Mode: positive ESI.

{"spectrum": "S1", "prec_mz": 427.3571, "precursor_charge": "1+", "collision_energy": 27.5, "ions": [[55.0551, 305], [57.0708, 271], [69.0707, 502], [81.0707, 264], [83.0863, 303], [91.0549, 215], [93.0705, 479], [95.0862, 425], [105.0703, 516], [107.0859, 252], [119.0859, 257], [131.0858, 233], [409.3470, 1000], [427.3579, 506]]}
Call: Composition C29H47O2+; not identified further. Confidence 1.00.
Annotated peaks: 427.3579 precursor | 409.3470 C29H45O+ loss of H2O | 131.0858 C10H11+ | 119.0859 C9H11+ | 107.0859 C8H11+ | 105.0703 C8H9+ | 95.0862 C7H11+ | 93.0705 C7H9+ | 91.0549 C7H7+ | 83.0863 C6H11+ | 81.0707 C6H9+ | 69.0707 C5H9+ | 57.0708 C4H9+ | 55.0551 C4H7+

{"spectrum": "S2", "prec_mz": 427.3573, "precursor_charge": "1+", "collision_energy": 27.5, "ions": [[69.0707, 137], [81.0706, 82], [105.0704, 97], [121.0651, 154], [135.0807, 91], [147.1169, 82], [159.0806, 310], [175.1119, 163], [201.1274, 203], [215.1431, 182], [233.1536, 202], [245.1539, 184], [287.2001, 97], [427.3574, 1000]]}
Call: Composition C29H47O2+; not identified further. Class: Steroids and steroid derivatives. Confidence 1.00.
Annotated peaks: 427.3574 precursor | 245.1539 C16H21O2+ loss of C13H26 | 233.1536 C15H21O2+ loss of C14H26 | 215.1431 C15H19O+ | 201.1274 C14H17O+ | 175.1119 C12H15O+ | 159.0806 C11H11O+ | 147.1169 C11H15+ | 135.0807 C9H11O+ | 121.0651 C8H9O+ | 105.0704 C8H9+ | 81.0706 C6H9+ | 69.0707 C5H9+

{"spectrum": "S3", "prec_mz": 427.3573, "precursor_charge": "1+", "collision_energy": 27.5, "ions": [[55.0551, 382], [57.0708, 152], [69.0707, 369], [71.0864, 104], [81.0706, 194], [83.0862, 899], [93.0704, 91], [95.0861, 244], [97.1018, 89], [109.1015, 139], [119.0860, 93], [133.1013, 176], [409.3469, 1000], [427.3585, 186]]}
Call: C29H47O2+; most likely C29H46O2 as [M+H]+. No structure assigned. Class: Steroids and steroid derivatives. Confidence 0.91.
Annotated peaks: 427.3585 precursor | 409.3469 C29H45O+ loss of H2O | 133.1013 C10H13+ | 119.0860 C9H11+ | 109.1015 C8H13+ | 97.1018 C7H13+ | 95.0861 C7H11+ | 93.0704 C7H9+ | 83.0862 C6H11+ | 81.0706 C6H9+ | 71.0864 C5H11+ | 69.0707 C5H9+ | 57.0708 C4H9+ | 55.0551 C4H7+
Chance of each structure for C29H46O2 [M+H]+: 6-Hydroxystigmasta-4,22-dien-3-one, CCC(C=CC(C)C1CCC2C3CC(O)C4=CC(=O)CCC4(C)C3CCC12C)C(C)C 0.10 | 7-Oxostigmasterol, CCC(C=CC(C)C1CCC2C3C(=O)C=C4CC(O)CCC4(C)C3CCC12C)C(C)C 0.10 | CCC(C=CC(C)C1CCC2C3CC(=O)C4CC5OC5CC4(C)C3CCC12C)C(C)C 0.07 | CCC(C=CC(C)C1CCC2C3CC=C4CC(O)CC(=O)C4(C)C3CCC12C)C(C)C 0.04 | something else 0.69

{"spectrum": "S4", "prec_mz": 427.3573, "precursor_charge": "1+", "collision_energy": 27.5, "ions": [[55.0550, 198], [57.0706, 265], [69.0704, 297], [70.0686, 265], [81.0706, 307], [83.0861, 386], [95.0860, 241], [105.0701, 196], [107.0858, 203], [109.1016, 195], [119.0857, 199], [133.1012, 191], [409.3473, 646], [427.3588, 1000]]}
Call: Composition C29H47O2+; not identified further. Confidence 1.00.
Annotated peaks: 427.3588 precursor | 409.3473 C29H45O+ loss of H2O | 133.1012 C10H13+ | 119.0857 C9H11+ | 109.1016 C8H13+ | 107.0858 C8H11+ | 105.0701 C8H9+ | 95.0860 C7H11+ | 83.0861 C6H11+ | 81.0706 C6H9+ | 69.0704 C5H9+ | 57.0706 C4H9+ | 55.0550 C4H7+

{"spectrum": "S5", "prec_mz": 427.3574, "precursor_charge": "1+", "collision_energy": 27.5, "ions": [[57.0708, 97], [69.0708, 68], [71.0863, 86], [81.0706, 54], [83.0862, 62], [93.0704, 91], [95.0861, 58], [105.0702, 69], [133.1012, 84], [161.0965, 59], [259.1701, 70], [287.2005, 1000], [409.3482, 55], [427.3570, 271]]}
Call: Composition C29H47O2+; not identified further. Class: Steroids and steroid derivatives. Confidence 0.99.
Annotated peaks: 427.3570 precursor | 409.3482 C29H45O+ loss of H2O | 287.2005 C19H27O2+ loss of C10H20 | 259.1701 C17H23O2+ loss of C12H24 | 161.0965 C11H13O+ | 133.1012 C10H13+ | 105.0702 C8H9+ | 95.0861 C7H11+ | 93.0704 C7H9+ | 83.0862 C6H11+ | 81.0706 C6H9+ | 71.0863 C5H11+ | 69.0708 C5H9+ | 57.0708 C4H9+

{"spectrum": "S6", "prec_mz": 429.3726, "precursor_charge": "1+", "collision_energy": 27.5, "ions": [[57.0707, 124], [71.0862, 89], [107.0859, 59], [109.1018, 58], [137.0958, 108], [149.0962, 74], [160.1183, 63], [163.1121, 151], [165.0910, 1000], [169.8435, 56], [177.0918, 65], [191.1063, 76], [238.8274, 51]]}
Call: Composition C29H49O2+; not identified further. Class: Prenol lipids. Confidence 0.98.
Annotated peaks: 191.1063 C12H15O2+ | 177.0918 C11H13O2+ | 165.0910 C10H13O2+ | 163.1121 C11H15O+ | 149.0962 C10H13O+ | 137.0958 C9H13O+ | 109.1018 C8H13+ | 107.0859 C8H11+ | 71.0862 C5H11+ | 57.0707 C4H9+
Chance of each structure for C29H48O2 [M+H]+: Cc1c(C)c2c(c(C)c1O)CCC(C)(C=CCC(C)CCCC(C)CCCC(C)C)O2 0.26 | something else 0.74

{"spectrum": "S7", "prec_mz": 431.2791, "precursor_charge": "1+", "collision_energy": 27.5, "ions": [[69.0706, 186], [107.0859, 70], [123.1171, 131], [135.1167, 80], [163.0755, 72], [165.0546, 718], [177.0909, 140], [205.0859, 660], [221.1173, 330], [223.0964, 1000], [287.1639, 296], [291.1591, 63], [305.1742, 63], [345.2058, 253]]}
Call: C26H39O5+; most likely C26H38O5 as [M+H]+. No structure assigned. Confidence 0.92.
Annotated peaks: 291.1591 C17H23O4+ loss of C9H16O | 223.0964 C12H15O4+ | 221.1173 C13H17O3+ | 205.0859 C12H13O3+ | 177.0909 C11H13O2+ | 165.0546 C9H9O3+ | 163.0755 C10H11O2+ | 135.1167 C10H15+ | 123.1171 C9H15+ | 107.0859 C8H11+ | 69.0706 C5H9+
Chance of each structure for C26H38O5 [M+H]+: CC(C)=CCC1(C)C(=O)C(C(=O)C(C)C)=C(O)C2=C1OC(C)(C)C1CCC(C)(O)C1C2 0.20 | C=C(C)C1CCC(C)(O)C1CC1=C(O)C(C)(CC=C(C)C)C(=O)C(C(=O)C(C)C)=C1O 0.13 | C=C(C)C1CC(CC2=C(O)C(C)(CC=C(C)C)C(=O)C(C(=O)C(C)C)=C2O)C(C)(O)C1 0.04 | CCC(C)C(=O)C1C(=O)C2(CC=C(C)C)CC3C(CC(C(C)(C)O)C3(C)C)(C1=O)C2=O 0.03 | something else 0.60

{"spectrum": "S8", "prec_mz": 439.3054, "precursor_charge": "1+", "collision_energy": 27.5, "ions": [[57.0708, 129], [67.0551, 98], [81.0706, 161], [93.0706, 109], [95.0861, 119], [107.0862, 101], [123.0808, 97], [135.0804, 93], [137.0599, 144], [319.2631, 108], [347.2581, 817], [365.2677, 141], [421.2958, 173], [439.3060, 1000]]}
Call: Composition C25H43O6+; not identified further. Confidence 0.99.
Annotated peaks: 439.3060 precursor | 421.2958 C25H41O5+ loss of H2O | 347.2581 C22H35O3+ loss of C3H8O3 | 319.2631 C21H35O2+ loss of C4H8O4 | 137.0599 C8H9O2+ | 135.0804 C9H11O+ | 123.0808 C8H11O+ | 107.0862 C8H11+ | 95.0861 C7H11+ | 93.0706 C7H9+ | 81.0706 C6H9+ | 67.0551 C5H7+ | 57.0708 C4H9+

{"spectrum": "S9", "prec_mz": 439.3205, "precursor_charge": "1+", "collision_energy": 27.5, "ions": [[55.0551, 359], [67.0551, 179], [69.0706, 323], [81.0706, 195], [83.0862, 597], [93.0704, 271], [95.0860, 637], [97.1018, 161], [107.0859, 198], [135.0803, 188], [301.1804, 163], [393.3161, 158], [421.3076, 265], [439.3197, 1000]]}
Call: Composition C29H43O3+; not identified further. Confidence 0.99.
Annotated peaks: 439.3197 precursor | 393.3161 C28H41O+ loss of CH2O2 | 301.1804 C19H25O3+ loss of C10H18 | 135.0803 C9H11O+ | 107.0859 C8H11+ | 97.1018 C7H13+ | 95.0860 C7H11+ | 93.0704 C7H9+ | 83.0862 C6H11+ | 81.0706 C6H9+ | 69.0706 C5H9+ | 67.0551 C5H7+ | 55.0551 C4H7+

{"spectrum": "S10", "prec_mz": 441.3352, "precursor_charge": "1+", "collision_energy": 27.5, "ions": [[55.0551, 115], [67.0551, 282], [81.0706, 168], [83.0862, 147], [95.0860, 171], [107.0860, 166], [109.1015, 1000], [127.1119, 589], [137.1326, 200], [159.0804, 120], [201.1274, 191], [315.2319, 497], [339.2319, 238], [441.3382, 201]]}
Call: Composition C29H45O3+; not identified further. Confidence 1.00.
Annotated peaks: 441.3382 precursor | 339.2319 C23H31O2+ loss of C6H14O | 315.2319 C21H31O2+ loss of C8H14O | 201.1274 C14H17O+ | 159.0804 C11H11O+ | 137.1326 C10H17+ | 127.1119 C8H15O+ | 109.1015 C8H13+ | 107.0860 C8H11+ | 95.0860 C7H11+ | 83.0862 C6H11+ | 81.0706 C6H9+ | 67.0551 C5H7+ | 55.0551 C4H7+

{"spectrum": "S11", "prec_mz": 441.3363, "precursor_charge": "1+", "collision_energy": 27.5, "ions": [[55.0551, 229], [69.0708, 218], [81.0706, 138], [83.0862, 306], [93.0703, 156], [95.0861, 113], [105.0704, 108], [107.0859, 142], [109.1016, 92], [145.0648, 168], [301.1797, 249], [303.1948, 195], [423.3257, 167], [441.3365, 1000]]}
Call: Composition C29H45O3+; not identified further. Class: Steroids and steroid derivatives. Confidence 0.93.
Annotated peaks: 441.3365 precursor | 423.3257 C29H43O2+ loss of H2O | 301.1797 C19H25O3+ loss of C10H20 | 145.0648 C10H9O+ | 109.1016 C8H13+ | 107.0859 C8H11+ | 105.0704 C8H9+ | 95.0861 C7H11+ | 93.0703 C7H9+ | 83.0862 C6H11+ | 81.0706 C6H9+ | 69.0708 C5H9+ | 55.0551 C4H7+

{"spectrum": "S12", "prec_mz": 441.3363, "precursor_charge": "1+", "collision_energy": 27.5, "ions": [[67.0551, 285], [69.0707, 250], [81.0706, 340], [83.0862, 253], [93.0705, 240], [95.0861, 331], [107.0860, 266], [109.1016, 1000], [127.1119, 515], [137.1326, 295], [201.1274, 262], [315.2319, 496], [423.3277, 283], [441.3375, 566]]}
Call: Composition C29H45O3+; not identified further. Class: Steroids and steroid derivatives. Confidence 1.00.
Annotated peaks: 441.3375 precursor | 423.3277 C29H43O2+ loss of H2O | 315.2319 C21H31O2+ loss of C8H14O | 201.1274 C14H17O+ | 137.1326 C10H17+ | 127.1119 C8H15O+ | 109.1016 C8H13+ | 107.0860 C8H11+ | 95.0861 C7H11+ | 93.0705 C7H9+ | 83.0862 C6H11+ | 81.0706 C6H9+ | 69.0707 C5H9+ | 67.0551 C5H7+

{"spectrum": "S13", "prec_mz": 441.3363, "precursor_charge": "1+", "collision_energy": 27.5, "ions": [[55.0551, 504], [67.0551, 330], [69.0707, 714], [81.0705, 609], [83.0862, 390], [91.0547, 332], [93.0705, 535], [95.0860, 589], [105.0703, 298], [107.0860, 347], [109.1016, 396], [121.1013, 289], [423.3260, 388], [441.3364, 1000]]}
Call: Composition C29H45O3+; not identified further. Confidence 0.99.
Annotated peaks: 441.3364 precursor | 423.3260 C29H43O2+ loss of H2O | 121.1013 C9H13+ | 109.1016 C8H13+ | 107.0860 C8H11+ | 105.0703 C8H9+ | 95.0860 C7H11+ | 93.0705 C7H9+ | 91.0547 C7H7+ | 83.0862 C6H11+ | 81.0705 C6H9+ | 69.0707 C5H9+ | 67.0551 C5H7+ | 55.0551 C4H7+

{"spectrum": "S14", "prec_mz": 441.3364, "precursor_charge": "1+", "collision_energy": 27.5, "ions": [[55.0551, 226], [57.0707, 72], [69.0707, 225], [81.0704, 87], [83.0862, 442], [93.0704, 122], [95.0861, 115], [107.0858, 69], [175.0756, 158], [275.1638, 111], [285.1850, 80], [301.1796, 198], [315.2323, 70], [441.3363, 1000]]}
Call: Composition C29H45O3+; not identified further. Class: Steroids and steroid derivatives. Confidence 0.93.
Annotated peaks: 441.3363 precursor | 315.2323 C21H31O2+ loss of C8H14O | 285.1850 C19H25O2+ loss of C10H20O | 175.0756 C11H11O2+ | 107.0858 C8H11+ | 95.0861 C7H11+ | 93.0704 C7H9+ | 83.0862 C6H11+ | 81.0704 C6H9+ | 69.0707 C5H9+ | 57.0707 C4H9+ | 55.0551 C4H7+

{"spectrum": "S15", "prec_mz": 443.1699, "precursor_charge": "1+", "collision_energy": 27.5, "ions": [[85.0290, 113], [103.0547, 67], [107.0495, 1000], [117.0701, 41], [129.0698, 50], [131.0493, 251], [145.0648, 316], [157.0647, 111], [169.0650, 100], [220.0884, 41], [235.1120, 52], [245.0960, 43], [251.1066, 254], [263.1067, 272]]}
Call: Composition C24H27O8+; not identified further. Confidence 0.93.
Annotated peaks: 263.1067 C18H15O2+ loss of C6H12O6 | 251.1066 C17H15O2+ loss of C7H12O6 | 245.0960 C18H13O+ loss of C6H14O7 | 235.1120 C17H15O+ | 169.0650 C12H9O+ | 157.0647 C11H9O+ | 145.0648 C10H9O+ | 131.0493 C9H7O+ | 129.0698 C10H9+ | 117.0701 C9H9+ | 107.0495 C7H7O+ | 103.0547 C8H7+ | 85.0290 C4H5O2+
Chance of each structure for C24H28O9 [M+H-H2O]+: OCC=Cc1ccc2c(c1)C(CO)C(c1ccc(OC3OC(CO)C(O)C(O)C3O)cc1)O2 (in silico) 0.13 | something else 0.87

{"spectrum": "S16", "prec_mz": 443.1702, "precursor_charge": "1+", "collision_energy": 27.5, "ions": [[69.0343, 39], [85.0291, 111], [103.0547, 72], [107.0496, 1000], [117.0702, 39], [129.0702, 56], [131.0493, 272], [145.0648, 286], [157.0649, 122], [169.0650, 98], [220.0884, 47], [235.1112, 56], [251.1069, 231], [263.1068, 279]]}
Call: Composition C24H27O8+; not identified further. Confidence 0.93.
Annotated peaks: 263.1068 C18H15O2+ loss of C6H12O6 | 251.1069 C17H15O2+ loss of C7H12O6 | 169.0650 C12H9O+ | 157.0649 C11H9O+ | 145.0648 C10H9O+ | 131.0493 C9H7O+ | 129.0702 C10H9+ | 107.0496 C7H7O+ | 103.0547 C8H7+ | 85.0291 C4H5O2+
Chance of each structure for C24H28O9 [M+H-H2O]+: OCC=Cc1ccc2c(c1)C(CO)C(c1ccc(OC3OC(CO)C(O)C(O)C3O)cc1)O2 (in silico) 0.13 | something else 0.87

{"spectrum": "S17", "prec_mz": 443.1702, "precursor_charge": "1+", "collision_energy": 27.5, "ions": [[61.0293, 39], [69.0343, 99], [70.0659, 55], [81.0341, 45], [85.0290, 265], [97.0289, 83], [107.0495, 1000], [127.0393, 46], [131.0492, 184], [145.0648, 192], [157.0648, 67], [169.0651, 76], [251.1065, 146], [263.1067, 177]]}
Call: Composition C24H27O8+; not identified further. Confidence 0.93.
Annotated peaks: 263.1067 C18H15O2+ loss of C6H12O6 | 251.1065 C17H15O2+ loss of C7H12O6 | 169.0651 C12H9O+ | 157.0648 C11H9O+ | 145.0648 C10H9O+ | 131.0492 C9H7O+ | 127.0393 C6H7O3+ | 107.0495 C7H7O+ | 97.0289 C5H5O2+ | 85.0290 C4H5O2+ | 81.0341 C5H5O+ | 69.0343 C4H5O+
Chance of each structure for C24H28O9 [M+H-H2O]+: OCC=Cc1ccc2c(c1)C(CO)C(c1ccc(OC3OC(CO)C(O)C(O)C3O)cc1)O2 (in silico) 0.13 | something else 0.87

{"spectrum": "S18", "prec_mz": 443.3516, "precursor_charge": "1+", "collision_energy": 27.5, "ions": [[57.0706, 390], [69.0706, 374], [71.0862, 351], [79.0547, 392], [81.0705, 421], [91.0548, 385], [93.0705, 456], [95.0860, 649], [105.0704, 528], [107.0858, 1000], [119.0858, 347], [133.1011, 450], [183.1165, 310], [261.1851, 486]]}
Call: Composition C29H47O3+; not identified further. Confidence 1.00.
Annotated peaks: 261.1851 C17H25O2+ loss of C12H22O | 183.1165 C14H15+ | 133.1011 C10H13+ | 119.0858 C9H11+ | 107.0858 C8H11+ | 105.0704 C8H9+ | 95.0860 C7H11+ | 93.0705 C7H9+ | 91.0548 C7H7+ | 81.0705 C6H9+ | 79.0547 C6H7+ | 71.0862 C5H11+ | 69.0706 C5H9+ | 57.0706 C4H9+

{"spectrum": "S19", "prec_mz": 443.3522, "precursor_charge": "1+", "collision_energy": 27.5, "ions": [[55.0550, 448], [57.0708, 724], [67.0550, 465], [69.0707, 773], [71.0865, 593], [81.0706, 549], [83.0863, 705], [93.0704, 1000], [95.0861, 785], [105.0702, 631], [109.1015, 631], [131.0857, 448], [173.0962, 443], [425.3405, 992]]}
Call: Composition C29H47O3+; not identified further. Confidence 0.99.
Annotated peaks: 173.0962 C12H13O+ | 131.0857 C10H11+ | 109.1015 C8H13+ | 105.0702 C8H9+ | 95.0861 C7H11+ | 93.0704 C7H9+ | 83.0863 C6H11+ | 81.0706 C6H9+ | 71.0865 C5H11+ | 69.0707 C5H9+ | 67.0550 C5H7+ | 57.0708 C4H9+ | 55.0550 C4H7+

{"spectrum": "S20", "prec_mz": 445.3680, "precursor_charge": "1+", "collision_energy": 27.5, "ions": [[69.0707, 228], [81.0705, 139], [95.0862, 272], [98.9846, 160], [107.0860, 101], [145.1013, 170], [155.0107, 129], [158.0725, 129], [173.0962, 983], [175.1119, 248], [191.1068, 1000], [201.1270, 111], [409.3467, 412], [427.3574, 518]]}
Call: Composition C29H49O3+; not identified further. Class: Steroids and steroid derivatives. Confidence 1.00.
Annotated peaks: 427.3574 C29H47O2+ loss of H2O | 409.3467 C29H45O+ loss of 2 H2O | 201.1270 C14H17O+ | 191.1068 C12H15O2+ | 175.1119 C12H15O+ | 173.0962 C12H13O+ | 158.0725 C11H10O+• | 145.1013 C11H13+ | 107.0860 C8H11+ | 95.0862 C7H11+ | 81.0705 C6H9+ | 69.0707 C5H9+

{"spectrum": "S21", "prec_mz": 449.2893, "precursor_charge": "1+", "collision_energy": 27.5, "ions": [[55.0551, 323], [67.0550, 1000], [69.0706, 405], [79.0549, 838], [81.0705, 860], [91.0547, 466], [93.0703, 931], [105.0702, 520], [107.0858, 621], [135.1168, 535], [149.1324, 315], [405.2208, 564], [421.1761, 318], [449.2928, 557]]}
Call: Composition C26H41O6+; not identified further. Confidence 0.99.
Annotated peaks: 449.2928 precursor | 149.1324 C11H17+ | 135.1168 C10H15+ | 107.0858 C8H11+ | 105.0702 C8H9+ | 93.0703 C7H9+ | 91.0547 C7H7+ | 81.0705 C6H9+ | 79.0549 C6H7+ | 69.0706 C5H9+ | 67.0550 C5H7+ | 55.0551 C4H7+

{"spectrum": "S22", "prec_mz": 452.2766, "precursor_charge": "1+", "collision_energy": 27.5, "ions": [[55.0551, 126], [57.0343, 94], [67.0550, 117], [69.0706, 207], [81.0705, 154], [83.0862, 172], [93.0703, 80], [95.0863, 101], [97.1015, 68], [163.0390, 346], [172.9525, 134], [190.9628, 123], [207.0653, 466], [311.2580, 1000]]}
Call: Lipid: LPE 16:1 (C21H42NO7P, [M+H]+).
Annotated peaks: 311.2580 C19H35O3+ loss of C2H8NO4P | 207.0653 C11H11O4+ | 163.0390 C9H7O3+ | 97.1015 C7H13+ | 95.0863 C7H11+ | 93.0703 C7H9+ | 83.0862 C6H11+ | 81.0705 C6H9+ | 69.0706 C5H9+ | 67.0550 C5H7+ | 57.0343 C3H5O+ | 55.0551 C4H7+

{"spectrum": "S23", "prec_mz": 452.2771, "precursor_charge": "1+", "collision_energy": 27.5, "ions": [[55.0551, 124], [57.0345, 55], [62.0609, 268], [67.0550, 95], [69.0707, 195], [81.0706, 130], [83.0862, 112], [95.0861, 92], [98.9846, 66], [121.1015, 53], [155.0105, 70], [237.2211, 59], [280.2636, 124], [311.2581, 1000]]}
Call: Level 3: LPE 16:1 | C21H42NO7P | [M+H]+.
Annotated peaks: 311.2581 C19H35O3+ loss of C2H8NO4P | 280.2636 C18H34NO+ loss of C3H9O6P | 237.2211 C16H29O+ | 155.0105 C3H8O5P+ | 121.1015 C9H13+ | 98.9846 H4O4P+ | 95.0861 C7H11+ | 83.0862 C6H11+ | 81.0706 C6H9+ | 69.0707 C5H9+ | 67.0550 C5H7+ | 62.0609 C2H8NO+ | 57.0345 C3H5O+ | 55.0551 C4H7+

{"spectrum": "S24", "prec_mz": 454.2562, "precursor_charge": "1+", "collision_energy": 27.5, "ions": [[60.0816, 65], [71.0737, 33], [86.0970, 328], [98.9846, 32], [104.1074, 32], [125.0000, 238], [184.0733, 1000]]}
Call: Composition C20H41NO8P+; not identified further. Class: Glycerophospholipids. Confidence 0.99.
Annotated peaks: 184.0733 C5H15NO4P+ | 125.0000 C2H6O4P+ | 86.0970 C5H12N+ | 60.0816 C3H10N+

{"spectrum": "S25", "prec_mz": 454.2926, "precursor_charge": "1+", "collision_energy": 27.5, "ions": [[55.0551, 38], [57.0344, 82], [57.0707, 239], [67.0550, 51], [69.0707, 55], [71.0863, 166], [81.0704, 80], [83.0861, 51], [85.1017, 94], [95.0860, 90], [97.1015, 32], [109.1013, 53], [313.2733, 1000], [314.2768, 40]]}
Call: LPE 16:0, C21H44NO7P, [M+H]+; lysophosphatidylethanolamine by its class-specific fragments.
Annotated peaks: 109.1013 C8H13+ | 95.0860 C7H11+ | 85.1017 C6H13+ | 83.0861 C6H11+ | 81.0704 C6H9+ | 71.0863 C5H11+ | 69.0707 C5H9+ | 67.0550 C5H7+ | 57.0707 C4H9+ | 57.0344 C3H5O+

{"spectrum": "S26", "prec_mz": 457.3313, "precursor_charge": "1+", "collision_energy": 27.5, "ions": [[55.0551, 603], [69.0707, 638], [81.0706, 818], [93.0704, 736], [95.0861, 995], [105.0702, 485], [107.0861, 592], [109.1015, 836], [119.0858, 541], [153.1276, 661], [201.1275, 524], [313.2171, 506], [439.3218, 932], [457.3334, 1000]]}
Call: Composition C29H45O4+; not identified further. Confidence 0.98.
Annotated peaks: 457.3334 precursor | 439.3218 C29H43O3+ loss of H2O | 313.2171 C21H29O2+ loss of C8H16O2 | 201.1275 C14H17O+ | 153.1276 C10H17O+ | 119.0858 C9H11+ | 109.1015 C8H13+ | 107.0861 C8H11+ | 105.0702 C8H9+ | 95.0861 C7H11+ | 93.0704 C7H9+ | 81.0706 C6H9+ | 69.0707 C5H9+ | 55.0551 C4H7+

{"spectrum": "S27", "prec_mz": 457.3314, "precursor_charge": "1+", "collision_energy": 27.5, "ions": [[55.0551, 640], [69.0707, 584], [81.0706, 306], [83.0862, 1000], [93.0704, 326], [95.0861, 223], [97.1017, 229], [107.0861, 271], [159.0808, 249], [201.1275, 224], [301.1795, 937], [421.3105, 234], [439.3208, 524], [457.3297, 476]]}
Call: Composition C29H45O4+; not identified further. Confidence 0.99.
Annotated peaks: 457.3297 precursor | 439.3208 C29H43O3+ loss of H2O | 421.3105 C29H41O2+ loss of 2 H2O | 201.1275 C14H17O+ | 159.0808 C11H11O+ | 107.0861 C8H11+ | 97.1017 C7H13+ | 95.0861 C7H11+ | 93.0704 C7H9+ | 83.0862 C6H11+ | 81.0706 C6H9+ | 69.0707 C5H9+ | 55.0551 C4H7+

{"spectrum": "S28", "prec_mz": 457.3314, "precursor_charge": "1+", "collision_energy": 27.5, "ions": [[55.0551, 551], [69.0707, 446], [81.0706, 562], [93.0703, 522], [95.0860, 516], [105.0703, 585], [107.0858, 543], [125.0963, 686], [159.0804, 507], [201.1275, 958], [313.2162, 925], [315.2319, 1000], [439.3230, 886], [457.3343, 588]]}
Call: Composition C29H45O4+; not identified further. Confidence 1.00.
Annotated peaks: 457.3343 precursor | 439.3230 C29H43O3+ loss of H2O | 315.2319 C21H31O2+ loss of C8H14O2 | 313.2162 C21H29O2+ loss of C8H16O2 | 201.1275 C14H17O+ | 159.0804 C11H11O+ | 125.0963 C8H13O+ | 107.0858 C8H11+ | 105.0703 C8H9+ | 95.0860 C7H11+ | 93.0703 C7H9+ | 81.0706 C6H9+ | 69.0707 C5H9+ | 55.0551 C4H7+

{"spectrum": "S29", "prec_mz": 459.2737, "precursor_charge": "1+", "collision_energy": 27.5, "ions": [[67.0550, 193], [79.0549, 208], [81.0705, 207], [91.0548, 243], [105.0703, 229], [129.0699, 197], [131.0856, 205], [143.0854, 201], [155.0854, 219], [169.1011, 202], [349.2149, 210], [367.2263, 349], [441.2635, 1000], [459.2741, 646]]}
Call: Composition C27H39O6+; not identified further. Confidence 0.99.
Annotated peaks: 459.2741 precursor | 441.2635 C27H37O5+ loss of H2O | 169.1011 C13H13+ | 155.0854 C12H11+ | 143.0854 C11H11+ | 131.0856 C10H11+ | 129.0699 C10H9+ | 105.0703 C8H9+ | 91.0548 C7H7+ | 81.0705 C6H9+ | 79.0549 C6H7+ | 67.0550 C5H7+

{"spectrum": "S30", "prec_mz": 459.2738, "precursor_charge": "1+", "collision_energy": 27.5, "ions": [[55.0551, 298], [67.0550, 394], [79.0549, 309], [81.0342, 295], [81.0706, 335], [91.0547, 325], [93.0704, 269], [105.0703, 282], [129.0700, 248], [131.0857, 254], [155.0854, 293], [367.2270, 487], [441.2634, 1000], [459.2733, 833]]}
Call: Composition C27H39O6+; not identified further. Confidence 0.99.
Annotated peaks: 459.2733 precursor | 441.2634 C27H37O5+ loss of H2O | 367.2270 C24H31O3+ loss of C3H8O3 | 155.0854 C12H11+ | 131.0857 C10H11+ | 129.0700 C10H9+ | 105.0703 C8H9+ | 93.0704 C7H9+ | 91.0547 C7H7+ | 81.0706 C6H9+ | 81.0342 C5H5O+ | 79.0549 C6H7+ | 67.0550 C5H7+ | 55.0551 C4H7+

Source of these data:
Study organism: Cucurbita moschata
Acquired on: Q Exactive
Title: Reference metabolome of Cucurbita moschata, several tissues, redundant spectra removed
